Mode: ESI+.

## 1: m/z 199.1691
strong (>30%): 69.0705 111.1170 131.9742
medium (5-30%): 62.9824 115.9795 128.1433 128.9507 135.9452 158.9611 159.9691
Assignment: Ion C12H23O2+, likely [M+H]+ of C12H22O2; structure open. tR 6.1 min.
Peaks: 69.0705: C5H9+; 111.1170: C8H15+ (C4H8O2 lost)

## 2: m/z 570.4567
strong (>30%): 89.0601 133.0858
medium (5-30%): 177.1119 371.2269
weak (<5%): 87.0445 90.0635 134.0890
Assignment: Ion C29H64NO9+, likely [M+NH4]+ of C29H60O9; structure open. Class: Organooxygen compounds. tR 6.2 min.
Peaks: 89.0601: C4H9O2+; 133.0858: C6H13O3+; 177.1119: C8H17O4+
Possible structures for C29H60O9 [M+NH4]+ (probability): 26% CCCCCCCCCCCC(C)OCCOCCOCCOCCOCCOCCOCCOCCO; 14% CCCCCCCCCCCCCOCCOCCOCCOCCOCCOCCOCCOCCO; 4% CCCCCCCCCCC(CC)OCCOCCOCCOCCOCCOCCOCCOCCO (in silico); 3% CCCCCCC(CCCCCC)OCCOCCOCCOCCOCCOCCOCCOCCO (in silico); 53% none of these

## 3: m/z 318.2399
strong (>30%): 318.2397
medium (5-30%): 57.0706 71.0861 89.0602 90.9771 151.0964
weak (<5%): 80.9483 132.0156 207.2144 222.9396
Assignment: Composition C18H33NNaO2+; not identified further. Another ion of the same compound would help confirm this. tR 6.1 min.
Peaks: 57.0706: C4H9+; 71.0861: C5H11+; 318.2397: C18H33NNaO2+ precursor

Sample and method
MS platform: Q Exactive
Study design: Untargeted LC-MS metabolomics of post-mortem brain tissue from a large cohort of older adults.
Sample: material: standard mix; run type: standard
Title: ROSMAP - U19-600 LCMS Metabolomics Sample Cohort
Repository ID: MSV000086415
